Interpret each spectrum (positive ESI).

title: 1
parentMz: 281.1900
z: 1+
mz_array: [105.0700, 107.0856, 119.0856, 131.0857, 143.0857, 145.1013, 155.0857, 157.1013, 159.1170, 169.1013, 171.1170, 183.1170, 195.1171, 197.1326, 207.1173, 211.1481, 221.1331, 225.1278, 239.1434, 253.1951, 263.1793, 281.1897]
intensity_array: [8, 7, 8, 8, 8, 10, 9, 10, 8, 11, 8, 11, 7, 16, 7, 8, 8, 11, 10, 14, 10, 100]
annotation: ["C8H9+", "C8H11+", "C9H11+", null, "C11H11+", null, "C12H11+", "C12H13+", "C12H15+", "C13H13+", "C13H15+", "C14H15+ (C6H10O lost)", "C15H15+ (C5H10O lost)", "C15H17+ (C5H8O lost)", "C16H15+ (C4H10O lost)", "C16H19+ (C4H6O lost)", "C17H17+ (C3H8O lost)", "C16H17O+ (C4H8 lost)", "C17H19O+ (C3H6 lost)", "C19H25+ (CO lost)", "C20H23+ (H2O lost)", "C20H25O+ (precursor)"]
Interpretation: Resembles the [M+H-2H2O]+ spectrum of 7-hydroxy-10-(hydroxymethyl)-4,8,11,15-tetramethylbicyclo[11.2.0]pentadeca-4,8,14-trien-6-one (CC1=CC(=O)C(O)C(C)=CC(CO)C(C)CC2C=C(C)C2CC1, m/z 283.2056); the precursor differs by -H2. Ion formula C20H25O+. Treat the relationship as a lead only. Eluted at 641 s.

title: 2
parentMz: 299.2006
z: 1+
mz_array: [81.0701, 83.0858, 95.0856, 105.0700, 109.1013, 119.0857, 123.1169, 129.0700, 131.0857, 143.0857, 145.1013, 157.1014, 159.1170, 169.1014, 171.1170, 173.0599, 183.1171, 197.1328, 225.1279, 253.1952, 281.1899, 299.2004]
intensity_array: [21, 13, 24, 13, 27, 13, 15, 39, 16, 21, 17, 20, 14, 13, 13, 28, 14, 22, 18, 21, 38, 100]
annotation: ["C6H9+", "C6H11+", "C7H11+", "C8H9+", "C8H13+", "C9H11+", "C9H15+", "C10H9+", null, "C11H11+", null, "C12H13+", "C12H15+", "C13H13+", "C13H15+", "C11H9O2+", "C14H15+", "C15H17+", "C16H17O+ (C4H10O lost)", "C19H25+ (CH2O2 lost)", "C20H25O+ (H2O lost)", "C20H27O2+ (precursor)"]
Interpretation: Ion formula C20H27O2+; adduct and structure open. Eluted at 650 s.

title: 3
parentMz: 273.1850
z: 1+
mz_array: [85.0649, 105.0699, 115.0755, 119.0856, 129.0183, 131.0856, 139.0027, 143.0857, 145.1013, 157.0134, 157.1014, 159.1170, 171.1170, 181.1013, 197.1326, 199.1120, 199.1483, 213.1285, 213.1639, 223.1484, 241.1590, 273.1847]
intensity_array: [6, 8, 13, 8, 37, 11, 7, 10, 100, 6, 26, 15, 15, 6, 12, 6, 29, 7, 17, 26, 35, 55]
annotation: ["C5H9O+", "C8H9+", "C6H11O2+", "C9H11+", null, null, null, "C11H11+", null, null, "C12H13+", "C12H15+", "C13H15+", null, "C15H17+ (C3H8O2 lost)", "C14H15O+ (C4H10O lost)", "C15H19+ (C3H6O2 lost)", "C15H17O+ (C3H8O lost)", "C16H21+ (C2H4O2 lost)", "C17H19+ (CH6O2 lost)", "C17H21O+ (CH4O lost)", "C18H25O2+ (precursor)"]
Interpretation: Ion formula C18H25O2+; adduct and structure open. Eluted at 615 s.

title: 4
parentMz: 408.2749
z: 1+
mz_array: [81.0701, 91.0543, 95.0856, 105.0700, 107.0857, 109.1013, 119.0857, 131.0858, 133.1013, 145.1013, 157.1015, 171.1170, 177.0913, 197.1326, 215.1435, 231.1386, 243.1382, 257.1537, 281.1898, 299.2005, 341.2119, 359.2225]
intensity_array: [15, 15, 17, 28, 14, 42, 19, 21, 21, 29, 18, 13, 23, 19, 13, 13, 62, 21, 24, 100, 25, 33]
annotation: ["C6H9+", "C7H7+", "C7H11+", "C8H9+", "C8H11+", "C8H13+", "C9H11+", null, "C10H13+", null, "C12H13+", "C13H15+", "C11H13O2+", "C15H17+", "C15H19O+", "C15H19O2+", null, null, "C20H25O+", "C20H27O2+", "C22H29O3+ (CH9NO2 lost)", "C22H31O4+ (CH7NO lost)"]
Interpretation: C23H38NO5+; most likely C23H34O5 as [M+NH4]+. No structure assigned. Eluted at 627 s.

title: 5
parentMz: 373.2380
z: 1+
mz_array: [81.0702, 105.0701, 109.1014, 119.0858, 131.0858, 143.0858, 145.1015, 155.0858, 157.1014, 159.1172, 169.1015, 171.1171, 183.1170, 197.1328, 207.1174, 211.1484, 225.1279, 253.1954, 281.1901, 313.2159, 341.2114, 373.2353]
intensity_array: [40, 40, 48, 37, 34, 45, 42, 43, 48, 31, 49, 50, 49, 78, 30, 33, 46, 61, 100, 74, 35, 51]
annotation: ["C6H9+", "C8H9+", "C8H13+", "C9H11+", null, "C11H11+", null, "C12H11+", "C12H13+", "C12H15+", "C13H13+", "C13H15+", "C14H15+", "C15H17+", null, "C16H19+", "C16H17O+", "C19H25+", "C20H25O+ (C3H8O3 lost)", "C21H29O2+ (C2H4O2 lost)", "C22H29O3+ (CH4O lost)", "C23H33O4+ (precursor)"]
Interpretation: Ion formula C23H33O4+; adduct and structure open. Eluted at 650 s.

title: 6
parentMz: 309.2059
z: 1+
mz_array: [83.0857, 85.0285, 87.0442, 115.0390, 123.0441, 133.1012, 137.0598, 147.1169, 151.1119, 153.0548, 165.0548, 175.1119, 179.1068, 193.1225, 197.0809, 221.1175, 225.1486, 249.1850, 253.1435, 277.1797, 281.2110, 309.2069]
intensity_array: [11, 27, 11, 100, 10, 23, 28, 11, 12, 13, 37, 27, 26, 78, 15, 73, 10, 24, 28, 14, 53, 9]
annotation: ["C6H11+", "C4H5O2+", "C4H7O2+", "C5H7O3+", "C7H7O2+", "C10H13+", "C8H9O2+", "C11H15+", "C10H15O+", "C8H9O3+", "C9H9O3+", "C12H15O+", "C11H15O2+", "C12H17O2+", "C10H13O4+", "C13H17O3+ (C5H12O lost)", "C13H21O3+ (C5H8O lost)", "C16H25O2+ (C2H4O2 lost)", "C14H21O4+ (C4H8 lost)", "C17H25O3+ (CH4O lost)", "C17H29O3+ (CO lost)", "C18H29O4+ (precursor)"]
Interpretation: Ion formula C18H29O4+; adduct and structure open. Eluted at 616 s.

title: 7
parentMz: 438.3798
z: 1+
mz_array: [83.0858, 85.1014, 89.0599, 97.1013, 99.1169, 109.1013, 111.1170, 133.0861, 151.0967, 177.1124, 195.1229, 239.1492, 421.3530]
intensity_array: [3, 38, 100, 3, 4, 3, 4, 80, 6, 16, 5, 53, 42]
annotation: [null, "C6H13+", null, null, null, null, "C8H15+", null, "C6H15O4+", null, "C8H19O5+", "C10H23O6+", "C23H49O6+ (NH3 lost)"]
Interpretation: C23H52NO6+; most likely C23H48O6 as [M+NH4]+. No structure assigned. Likely class: Organooxygen compounds. Eluted at 651 s.
Chance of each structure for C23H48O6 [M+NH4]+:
  2-[2-[2-[2-(2-tridecoxyethoxy)ethoxy]ethoxy]ethoxy]ethanol, CCCCCCCCCCCCCOCCOCCOCCOCCOCCO, p=0.30
  something else, p=0.70

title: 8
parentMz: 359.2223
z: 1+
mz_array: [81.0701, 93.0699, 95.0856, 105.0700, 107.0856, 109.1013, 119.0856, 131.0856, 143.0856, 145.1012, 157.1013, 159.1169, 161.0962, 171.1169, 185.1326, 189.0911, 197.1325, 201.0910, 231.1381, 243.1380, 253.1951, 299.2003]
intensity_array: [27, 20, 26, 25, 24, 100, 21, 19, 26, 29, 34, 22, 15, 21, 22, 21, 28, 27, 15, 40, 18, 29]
annotation: ["C6H9+", "C7H9+", "C7H11+", "C8H9+", "C8H11+", "C8H13+", "C9H11+", null, "C11H11+", null, "C12H13+", "C12H15+", "C11H13O+", "C13H15+", "C14H17+", "C12H13O2+", "C15H17+", "C13H13O2+", "C15H19O2+", "C16H19O2+", "C19H25+", "C20H27O2+ (C2H4O2 lost)"]
Interpretation: Ion formula C22H31O4+; adduct and structure open. Eluted at 624 s.

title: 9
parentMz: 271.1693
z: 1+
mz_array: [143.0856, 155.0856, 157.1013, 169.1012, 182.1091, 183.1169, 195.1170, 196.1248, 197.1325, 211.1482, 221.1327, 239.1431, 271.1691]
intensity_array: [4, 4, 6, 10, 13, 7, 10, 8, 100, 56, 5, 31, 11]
annotation: [null, "C12H11+", "C12H13+", "C13H13+", "C14H14+•", "C14H15+ (C4H8O2 lost)", "C15H15+ (C3H8O2 lost)", null, "C15H17+ (C3H6O2 lost)", "C16H19+ (C2H4O2 lost)", "C17H17+ (CH6O2 lost)", "C17H19O+ (CH4O lost)", "C18H23O2+ (precursor)"]
Interpretation: Ion formula C18H23O2+; adduct and structure open. Eluted at 619 s.

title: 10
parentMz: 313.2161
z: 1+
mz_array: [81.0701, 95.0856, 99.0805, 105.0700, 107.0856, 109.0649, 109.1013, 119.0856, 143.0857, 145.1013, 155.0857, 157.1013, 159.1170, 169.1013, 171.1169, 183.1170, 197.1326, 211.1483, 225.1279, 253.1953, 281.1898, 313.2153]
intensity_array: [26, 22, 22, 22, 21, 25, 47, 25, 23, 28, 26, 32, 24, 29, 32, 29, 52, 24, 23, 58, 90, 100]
annotation: ["C6H9+", "C7H11+", "C6H11O+", "C8H9+", "C8H11+", "C7H9O+", "C8H13+", "C9H11+", "C11H11+", null, "C12H11+", "C12H13+", "C12H15+", "C13H13+", "C13H15+", "C14H15+", "C15H17+", "C16H19+", "C16H17O+ (C5H12O lost)", "C19H25+ (C2H4O2 lost)", "C20H25O+ (CH4O lost)", "C21H29O2+ (precursor)"]
Interpretation: Ion formula C21H29O2+; adduct and structure open. Eluted at 641 s.

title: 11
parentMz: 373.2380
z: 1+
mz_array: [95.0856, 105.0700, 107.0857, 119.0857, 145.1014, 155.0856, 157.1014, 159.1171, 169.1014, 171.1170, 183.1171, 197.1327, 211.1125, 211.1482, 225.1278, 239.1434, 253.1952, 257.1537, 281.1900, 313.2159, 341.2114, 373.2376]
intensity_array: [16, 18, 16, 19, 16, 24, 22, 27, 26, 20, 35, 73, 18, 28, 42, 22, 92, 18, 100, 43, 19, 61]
annotation: ["C7H11+", "C8H9+", "C8H11+", "C9H11+", null, "C12H11+", "C12H13+", "C12H15+", "C13H13+", "C13H15+", "C14H15+", "C15H17+", "C15H15O+", "C16H19+", "C16H17O+", "C17H19O+", "C19H25+", "C17H21O2+", "C20H25O+ (C3H8O3 lost)", "C21H29O2+ (C2H4O2 lost)", "C22H29O3+ (CH4O lost)", "C23H33O4+ (precursor)"]
Interpretation: Ion formula C23H33O4+; adduct and structure open. Eluted at 637 s.

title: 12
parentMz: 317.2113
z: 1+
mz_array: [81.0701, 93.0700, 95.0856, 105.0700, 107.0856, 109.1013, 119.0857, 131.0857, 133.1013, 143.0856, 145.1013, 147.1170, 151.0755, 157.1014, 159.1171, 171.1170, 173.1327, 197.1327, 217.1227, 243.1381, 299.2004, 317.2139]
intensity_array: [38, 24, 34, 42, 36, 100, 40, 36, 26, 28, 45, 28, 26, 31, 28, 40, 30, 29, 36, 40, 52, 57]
annotation: ["C6H9+", "C7H9+", "C7H11+", "C8H9+", "C8H11+", "C8H13+", "C9H11+", null, "C10H13+", null, null, "C11H15+", null, "C12H13+", "C12H15+", "C13H15+", "C13H17+", "C15H17+", null, null, "C20H27O2+ (H2O lost)", "C20H29O3+ (precursor)"]
Interpretation: C20H28O3, [M+H]+: 3,8,12,16-tetramethyl-7,18-dioxatricyclo[13.3.0.06,8]octadeca-2,11,15-trien-17-one or an isomer (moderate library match). CC1=CCCC2(C)OC2CCC(C)=CC2OC(=O)C(C)=C2CC1. Compound class: Phenylpropanoids and polyketides > Macrolides and analogues. Eluted at 621 s.

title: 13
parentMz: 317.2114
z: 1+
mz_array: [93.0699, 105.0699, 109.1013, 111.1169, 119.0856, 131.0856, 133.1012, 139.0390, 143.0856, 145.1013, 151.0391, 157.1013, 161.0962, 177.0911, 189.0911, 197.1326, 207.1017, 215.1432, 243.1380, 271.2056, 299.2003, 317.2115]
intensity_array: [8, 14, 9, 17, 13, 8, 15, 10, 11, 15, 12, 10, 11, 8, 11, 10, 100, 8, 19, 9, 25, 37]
annotation: ["C7H9+", "C8H9+", "C8H13+", "C8H15+", "C9H11+", null, "C10H13+", "C7H7O3+", "C11H11+", null, "C8H7O3+", "C12H13+", "C11H13O+", "C11H13O2+", "C12H13O2+", "C15H17+", "C12H15O3+", "C15H19O+", "C16H19O2+ (C4H10O lost)", "C19H27O+ (CH2O2 lost)", "C20H27O2+ (H2O lost)", "C20H29O3+ (precursor)"]
Interpretation: Ion formula C20H29O3+; adduct and structure open. Eluted at 615 s.

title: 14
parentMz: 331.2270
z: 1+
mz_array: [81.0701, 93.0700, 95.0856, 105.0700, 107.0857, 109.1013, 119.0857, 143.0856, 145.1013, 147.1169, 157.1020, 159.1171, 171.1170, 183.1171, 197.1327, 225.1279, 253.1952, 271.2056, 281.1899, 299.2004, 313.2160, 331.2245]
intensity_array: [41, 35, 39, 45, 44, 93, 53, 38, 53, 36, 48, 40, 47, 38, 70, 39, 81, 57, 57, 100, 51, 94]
annotation: ["C6H9+", "C7H9+", "C7H11+", "C8H9+", "C8H11+", "C8H13+", "C9H11+", "C11H11+", null, "C11H15+", "C12H13+", "C12H15+", "C13H15+", "C14H15+", "C15H17+", null, "C19H25+ (C2H6O3 lost)", "C19H27O+ (C2H4O2 lost)", "C20H25O+ (CH6O2 lost)", "C20H27O2+ (CH4O lost)", "C21H29O2+ (H2O lost)", "C21H31O3+ (precursor)"]
Interpretation: Ion formula C21H31O3+; adduct and structure open. Eluted at 631 s.

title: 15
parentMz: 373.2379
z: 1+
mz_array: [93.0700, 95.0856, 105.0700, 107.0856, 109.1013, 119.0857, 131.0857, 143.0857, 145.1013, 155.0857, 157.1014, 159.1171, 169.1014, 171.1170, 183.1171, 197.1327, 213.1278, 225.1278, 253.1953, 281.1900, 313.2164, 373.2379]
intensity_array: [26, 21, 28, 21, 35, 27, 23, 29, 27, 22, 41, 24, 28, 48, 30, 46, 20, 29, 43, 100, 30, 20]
annotation: ["C7H9+", "C7H11+", "C8H9+", "C8H11+", "C8H13+", "C9H11+", null, "C11H11+", null, "C12H11+", "C12H13+", "C12H15+", "C13H13+", "C13H15+", "C14H15+", "C15H17+", "C15H17O+", "C16H17O+", "C19H25+", "C20H25O+ (C3H8O3 lost)", "C21H29O2+ (C2H4O2 lost)", "C23H33O4+ (precursor)"]
Interpretation: Ion formula C23H33O4+; adduct and structure open. Eluted at 621 s.

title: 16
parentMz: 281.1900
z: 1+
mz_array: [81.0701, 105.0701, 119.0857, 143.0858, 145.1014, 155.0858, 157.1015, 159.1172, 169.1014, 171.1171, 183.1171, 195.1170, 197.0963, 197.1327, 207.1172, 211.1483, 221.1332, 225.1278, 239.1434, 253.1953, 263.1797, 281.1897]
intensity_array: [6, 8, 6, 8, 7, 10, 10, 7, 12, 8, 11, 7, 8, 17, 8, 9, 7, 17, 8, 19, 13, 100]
annotation: ["C6H9+", "C8H9+", "C9H11+", "C11H11+", null, "C12H11+", "C12H13+", "C12H15+", "C13H13+", "C13H15+", "C14H15+ (C6H10O lost)", "C15H15+ (C5H10O lost)", "C14H13O+ (C6H12 lost)", "C15H17+ (C5H8O lost)", "C16H15+ (C4H10O lost)", "C16H19+ (C4H6O lost)", "C17H17+ (C3H8O lost)", "C16H17O+ (C4H8 lost)", "C17H19O+ (C3H6 lost)", "C19H25+ (CO lost)", "C20H23+ (H2O lost)", "C20H25O+ (precursor)"]
Interpretation: Ion formula C20H25O+; adduct and structure open. Eluted at 648 s.

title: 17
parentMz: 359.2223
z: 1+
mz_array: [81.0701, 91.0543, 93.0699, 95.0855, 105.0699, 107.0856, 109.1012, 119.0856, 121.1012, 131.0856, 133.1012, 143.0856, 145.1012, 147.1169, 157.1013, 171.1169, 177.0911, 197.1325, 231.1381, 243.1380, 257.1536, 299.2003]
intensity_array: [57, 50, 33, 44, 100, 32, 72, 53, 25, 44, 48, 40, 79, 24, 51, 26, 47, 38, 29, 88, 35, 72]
annotation: ["C6H9+", "C7H7+", "C7H9+", "C7H11+", "C8H9+", "C8H11+", "C8H13+", "C9H11+", "C9H13+", null, "C10H13+", "C11H11+", null, "C11H15+", "C12H13+", "C13H15+", "C11H13O2+", "C15H17+", "C15H19O2+", "C16H19O2+", "C17H21O2+", "C20H27O2+ (C2H4O2 lost)"]
Interpretation: Ion formula C22H31O4+; adduct and structure open. Eluted at 630 s.

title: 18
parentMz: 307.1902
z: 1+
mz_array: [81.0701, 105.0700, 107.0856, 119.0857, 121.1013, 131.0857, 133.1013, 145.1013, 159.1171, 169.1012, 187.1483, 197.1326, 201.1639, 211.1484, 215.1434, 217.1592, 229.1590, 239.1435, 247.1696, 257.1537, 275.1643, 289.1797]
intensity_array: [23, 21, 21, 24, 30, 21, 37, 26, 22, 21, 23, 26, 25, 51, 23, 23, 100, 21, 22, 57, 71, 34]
annotation: ["C6H9+", "C8H9+", "C8H11+", "C9H11+", "C9H13+", null, "C10H13+", null, "C12H15+", null, "C14H19+", "C15H17+", "C15H21+", "C16H19+ (C2H8O4 lost)", "C15H19O+ (C3H8O3 lost)", "C15H21O+ (C3H6O3 lost)", "C16H21O+ (C2H6O3 lost)", "C17H19O+ (CH8O3 lost)", "C16H23O2+ (C2H4O2 lost)", "C17H21O2+ (CH6O2 lost)", "C17H23O3+ (CH4O lost)", "C18H25O3+ (H2O lost)"]
Interpretation: Ion formula C18H27O4+; adduct and structure open. Eluted at 618 s.

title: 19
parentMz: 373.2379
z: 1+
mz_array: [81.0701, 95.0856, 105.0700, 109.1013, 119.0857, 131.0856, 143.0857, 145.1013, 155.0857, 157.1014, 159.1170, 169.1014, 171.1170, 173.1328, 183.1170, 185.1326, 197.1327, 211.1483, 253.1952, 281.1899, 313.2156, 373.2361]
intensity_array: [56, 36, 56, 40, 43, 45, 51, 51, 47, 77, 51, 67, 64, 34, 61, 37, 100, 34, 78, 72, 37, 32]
annotation: ["C6H9+", "C7H11+", "C8H9+", "C8H13+", "C9H11+", null, "C11H11+", null, "C12H11+", "C12H13+", "C12H15+", "C13H13+", "C13H15+", "C13H17+", "C14H15+", "C14H17+", "C15H17+", "C16H19+", "C19H25+", "C20H25O+ (C3H8O3 lost)", "C21H29O2+ (C2H4O2 lost)", "C23H33O4+ (precursor)"]
Interpretation: Ion formula C23H33O4+; adduct and structure open. Eluted at 643 s.

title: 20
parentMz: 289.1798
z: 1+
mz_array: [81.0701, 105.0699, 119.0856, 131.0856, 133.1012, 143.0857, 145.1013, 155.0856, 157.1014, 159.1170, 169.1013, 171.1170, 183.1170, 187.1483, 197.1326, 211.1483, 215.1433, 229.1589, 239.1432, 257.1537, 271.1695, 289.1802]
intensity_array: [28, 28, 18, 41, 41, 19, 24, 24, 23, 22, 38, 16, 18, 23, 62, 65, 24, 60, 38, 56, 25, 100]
annotation: ["C6H9+", "C8H9+", "C9H11+", null, "C10H13+", "C11H11+", null, "C12H11+", "C12H13+", "C12H15+", "C13H13+", "C13H15+", "C14H15+", "C14H19+", "C15H17+ (C3H8O3 lost)", "C16H19+ (C2H6O3 lost)", "C15H19O+ (C3H6O2 lost)", "C16H21O+ (C2H4O2 lost)", "C17H19O+ (CH6O2 lost)", "C17H21O2+ (CH4O lost)", "C18H23O2+ (H2O lost)", "C18H25O3+ (precursor)"]
Interpretation: Ion formula C18H25O3+; adduct and structure open. Eluted at 627 s.

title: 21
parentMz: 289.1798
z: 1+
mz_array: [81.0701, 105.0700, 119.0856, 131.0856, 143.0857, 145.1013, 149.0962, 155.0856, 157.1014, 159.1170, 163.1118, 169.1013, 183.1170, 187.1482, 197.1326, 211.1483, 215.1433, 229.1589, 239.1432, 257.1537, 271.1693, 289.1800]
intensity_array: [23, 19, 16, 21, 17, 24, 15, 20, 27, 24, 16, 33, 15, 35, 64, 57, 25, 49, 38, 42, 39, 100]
annotation: ["C6H9+", "C8H9+", "C9H11+", null, "C11H11+", null, "C10H13O+", "C12H11+", "C12H13+", "C12H15+", "C11H15O+", "C13H13+", "C14H15+", "C14H19+", "C15H17+ (C3H8O3 lost)", "C16H19+ (C2H6O3 lost)", "C15H19O+ (C3H6O2 lost)", "C16H21O+ (C2H4O2 lost)", "C17H19O+ (CH6O2 lost)", "C17H21O2+ (CH4O lost)", "C18H23O2+ (H2O lost)", "C18H25O3+ (precursor)"]
Interpretation: Ion formula C18H25O3+; adduct and structure open. Eluted at 633 s.

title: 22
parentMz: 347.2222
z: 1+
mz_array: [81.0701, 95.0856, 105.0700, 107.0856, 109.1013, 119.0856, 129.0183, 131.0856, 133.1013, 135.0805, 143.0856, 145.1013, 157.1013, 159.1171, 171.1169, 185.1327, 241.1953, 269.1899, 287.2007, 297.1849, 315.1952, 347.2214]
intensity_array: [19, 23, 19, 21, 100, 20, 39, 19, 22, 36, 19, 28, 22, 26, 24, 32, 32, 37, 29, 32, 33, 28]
annotation: ["C6H9+", "C7H11+", "C8H9+", "C8H11+", "C8H13+", "C9H11+", "C5H5O4+", null, "C10H13+", "C9H11O+", "C11H11+", null, "C12H13+", "C12H15+", "C13H15+", "C14H17+", "C18H25+", "C19H25O+ (C2H6O3 lost)", "C19H27O2+ (C2H4O2 lost)", "C20H25O2+ (CH6O2 lost)", "C20H27O3+ (CH4O lost)", "C21H31O4+ (precursor)"]
Interpretation: C21H31O4+; most likely C21H30O4 as [M+H]+. No structure assigned. Eluted at 628 s.

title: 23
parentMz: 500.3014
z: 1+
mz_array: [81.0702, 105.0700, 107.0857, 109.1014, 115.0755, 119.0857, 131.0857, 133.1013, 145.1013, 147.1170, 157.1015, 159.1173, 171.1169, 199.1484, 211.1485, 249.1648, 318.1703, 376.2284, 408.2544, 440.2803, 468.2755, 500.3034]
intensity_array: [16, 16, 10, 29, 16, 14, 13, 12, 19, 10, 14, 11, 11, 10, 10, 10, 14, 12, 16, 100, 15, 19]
annotation: ["C6H9+", "C8H9+", "C8H11+", "C8H13+", "C6H11O2+", "C9H11+", null, "C10H13+", null, "C11H15+", "C12H13+", "C12H15+", "C13H15+", "C15H19+", "C16H19+", "C19H21+", "C18H24NO4+", null, "C26H34NO3+ (C3H8O3 lost)", "C27H38NO4+ (C2H4O2 lost)", "C28H38NO5+ (CH4O lost)", "C29H42NO6+ (precursor)"]
Interpretation: Ion formula C29H42NO6+; adduct and structure open. Eluted at 638 s.

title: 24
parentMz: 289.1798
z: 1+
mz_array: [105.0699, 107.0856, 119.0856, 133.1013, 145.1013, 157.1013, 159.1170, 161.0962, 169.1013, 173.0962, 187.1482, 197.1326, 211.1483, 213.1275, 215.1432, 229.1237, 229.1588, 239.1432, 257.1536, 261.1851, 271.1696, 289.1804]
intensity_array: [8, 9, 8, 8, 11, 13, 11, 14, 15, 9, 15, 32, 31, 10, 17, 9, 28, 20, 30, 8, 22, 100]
annotation: ["C8H9+", "C8H11+", "C9H11+", "C10H13+", null, "C12H13+", "C12H15+", "C11H13O+", "C13H13+", "C12H13O+", "C14H19+", "C15H17+ (C3H8O3 lost)", "C16H19+ (C2H6O3 lost)", "C15H17O+ (C3H8O2 lost)", "C15H19O+ (C3H6O2 lost)", null, "C16H21O+ (C2H4O2 lost)", "C17H19O+ (CH6O2 lost)", "C17H21O2+ (CH4O lost)", "C17H25O2+ (CO lost)", "C18H23O2+ (H2O lost)", "C18H25O3+ (precursor)"]
Interpretation: Ion formula C18H25O3+; adduct and structure open. Eluted at 618 s.

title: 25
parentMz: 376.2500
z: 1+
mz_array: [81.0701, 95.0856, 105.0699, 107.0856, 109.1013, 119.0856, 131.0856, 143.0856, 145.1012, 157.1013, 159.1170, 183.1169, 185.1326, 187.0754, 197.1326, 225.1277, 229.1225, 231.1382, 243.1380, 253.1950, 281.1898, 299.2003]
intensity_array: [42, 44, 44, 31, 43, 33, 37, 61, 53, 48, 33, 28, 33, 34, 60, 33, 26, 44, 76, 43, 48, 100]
annotation: ["C6H9+", "C7H11+", "C8H9+", "C8H11+", "C8H13+", "C9H11+", null, "C11H11+", null, "C12H13+", "C12H15+", "C14H15+", "C14H17+", "C12H11O2+", "C15H17+", null, "C15H17O2+", "C15H19O2+", "C16H19O2+", "C19H25+", "C20H25O+ (C2H9NO3 lost)", "C20H27O2+ (C2H7NO2 lost)"]
Interpretation: C22H34NO4+; most likely C22H30O4 as [M+NH4]+. No structure assigned. Eluted at 633 s.

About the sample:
Source given for the study: environmental samples
MS platform: Q Exactive
Setting: coral reef, Moorea
Extract: solid-phase extraction (PPL)
Material: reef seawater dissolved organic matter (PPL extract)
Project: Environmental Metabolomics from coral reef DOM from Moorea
